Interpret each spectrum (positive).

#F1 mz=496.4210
57.0708 | 100 = C4H9+; 59.0500 | 60 = C3H7O+; 69.0706 | 4 = C5H9+; 71.0863 | 96 = C5H11+; 83.0862 | 4 = C6H11+; 85.1019 | 96 = C6H13+; 89.0602 | 20; 99.1173 | 12 = C7H15+; 101.0967 | 5 = C6H13O+; 117.0914 | 19 = C6H13O2+; 141.1637 | 10 = C10H21+; 147.1017 | 7 = C7H15O3+; 199.2059 | 22 = C13H27O+; 257.2479 | 27 = C16H33O2+
Assignment: C26H58NO7+; most likely C26H54O7 as [M+NH4]+. No structure assigned. Class: Organooxygen compounds. Confidence 0.94. CE 27.5.
Ranked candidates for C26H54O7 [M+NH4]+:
- 3,6,9,12,15,18-Hexaoxadotriacontan-1-ol, CCCCCCCCCCCCCCOCCOCCOCCOCCOCCOCCO, p=0.30
- CCCCCCCCCCCCOCCOCCOCCOCCOCCOCCOCC, p=0.04
- none of these, p=0.66

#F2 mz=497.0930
79.0187 | 6; 95.0498 | 2; 107.0131 | 2; 125.0236 | 3; 143.0341 | 6; 153.0184 | 100 = C7H5O4+ (piece *C(=O)c1cc(O)c(O)c(O)c1); 309.0604 | 10 = C14H13O8+ loss of C7H8O6; 327.0716 | 6 = C14H15O9+ loss of C7H6O5; 479.0821 | 2
Assignment: Putatively 3,4-di-O-galloylquinic acid (C21H20O14, [M+H]+): O=C(OC1CC(O)(C(=O)O)CC(O)C1OC(=O)c1cc(O)c(O)c(O)c1)c1cc(O)c(O)c(O)c1. Belongs to Organic oxygen compounds > Organooxygen compounds. CE 27.5.

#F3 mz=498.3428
67.0551 | 51 = C5H7+; 69.0707 | 19 = C5H9+; 79.0550 | 27 = C6H7+; 81.0706 | 63 = C6H9+; 91.0548 | 27 = C7H7+; 93.0704 | 41 = C7H9+; 95.0861 | 24 = C7H11+; 107.0860 | 23 = C8H11+; 121.1015 | 16 = C9H13+; 131.0856 | 15 = C10H11+; 149.1326 | 20 = C11H17+; 195.1382 | 15 = C12H19O2+; 269.1746 | 67 = C15H25O4+; 463.3054 | 100 = C27H43O6+ loss of H2O + NH3
Assignment: C27H48NO7+; most likely C27H44O7 as [M+NH4]+. No structure assigned. Confidence 0.99. CE 27.5.

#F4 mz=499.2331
93.0704 | 16 = C7H9+; 95.0862 | 18 = C7H11+; 107.0859 | 18 = C8H11+; 133.1013 | 28 = C10H13+; 139.0391 | 100 = C7H7O3+; 163.0391 | 29 = C9H7O3+; 165.0548 | 98 = C9H9O3+; 175.1483 | 16 = C13H19+; 177.0549 | 21 = C10H9O3+; 181.0497 | 15 = C9H9O4+; 193.0860 | 32 = C11H13O3+; 313.1802 | 25 = C20H25O3+ loss of C8H10O5; 331.1909 | 19 = C20H27O4+ loss of C8H8O4; 333.0971 | 64 = C17H17O7+ loss of C11H18O
Assignment: The ion is C28H35O8+. Confidence 0.98. CE 27.5.

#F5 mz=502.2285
69.0341 | 4 = C4H5O+; 71.0499 | 12 = C4H7O+; 79.0548 | 4; 81.0340 | 4 = C5H5O+; 81.0706 | 12 = C6H9+; 93.0705 | 9 = C7H9+; 107.0862 | 6 = C8H11+; 127.0392 | 8 = C6H7O3+; 135.1170 | 14 = C10H15+; 153.0184 | 100 = C7H5O4+; 153.1275 | 71 = C10H17O+; 171.0290 | 16 = C7H7O5+; 297.0605 | 4 = C13H13O8+; 315.0710 | 34 = C13H15O9+ loss of C10H21NO2
Assignment: C23H36NO11+; most likely C23H32O11 as [M+NH4]+. No structure assigned. Class: Benzene and substituted derivatives. Confidence 0.98. CE 27.5.
Ranked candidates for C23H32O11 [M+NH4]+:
- CC1(C)OC2(C)CCC1CC2OC1OC(COC(=O)c2cc(O)c(O)c(O)c2)C(O)C(O)C1O, p=0.24
- CC(C)(O)C1CC=C(COC2OC(COC(=O)c3cc(O)c(O)c(O)c3)C(O)C(O)C2O)CC1, p=0.05
- none of these, p=0.71

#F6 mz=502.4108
55.0552 | 11 = C4H7+; 57.0344 | 11 = C3H5O+; 57.0709 | 25 = C4H9+; 67.0551 | 80 = C5H7+; 71.0864 | 23 = C5H11+; 81.0706 | 19 = C6H9+; 83.0862 | 14 = C6H11+; 85.1019 | 14 = C6H13+; 95.0861 | 15 = C7H11+; 109.1017 | 74 = C8H13+; 173.1175 | 21 = C9H17O3+; 229.1438 | 100 = C12H21O4+; 313.2738 | 100 = C19H37O3+ loss of C9H19NO3; 467.3738 | 60 = C28H51O5+ loss of H2O + NH3
Assignment: Best ion formula, uncertain: C28H56NO6+. CE 27.5.

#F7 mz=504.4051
57.0708 | 8 = C4H9+; 69.0708 | 12 = C5H9+; 81.0705 | 27 = C6H9+; 138.0914 | 53 = C8H12NO+; 139.0755 | 27 = C8H11O2+; 154.0863 | 47 = C8H12NO2+; 164.0707 | 55 = C9H10NO2+; 180.1022 | 12 = C10H14NO2+; 182.0814 | 13 = C9H12NO3+; 192.1015 | 13 = C11H14NO2+; 198.1125 | 8 = C10H16NO3+; 426.3716 | 8; 444.3840 | 100 = C29H50NO2+ loss of C2H4O2; 486.3942 | 57 = C31H52NO3+ loss of H2O
Assignment: The ion is C31H54NO4+. Confidence 0.96. CE 27.5.

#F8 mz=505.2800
69.0343 | 20 = C4H5O+; 81.0706 | 19 = C6H9+; 109.1016 | 15 = C8H13+; 121.1016 | 13 = C9H13+; 139.0754 | 16 = C8H11O2+; 181.0497 | 16 = C9H9O4+; 195.0654 | 48 = C10H11O4+; 223.0966 | 47 = C12H15O4+; 237.1123 | 15 = C13H17O4+; 317.1749 | 20 = C19H25O4+ loss of C9H16O4; 357.2065 | 37 = C22H29O4+ loss of C6H12O4; 469.2588 | 23 = C28H37O6+ loss of 2 H2O; 487.2695 | 100 = C28H39O7+ loss of H2O; 505.2808 | 18 = C28H41O8+ (precursor)
Assignment: The ion is C28H41O8+. Confidence 0.95. CE 27.5.

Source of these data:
Species named by the depositors: Calliandra haematocephala
Instrument: Q Exactive
Project: Reference metabolome of Calliandra haematocephala, several tissues, redundant spectra removed
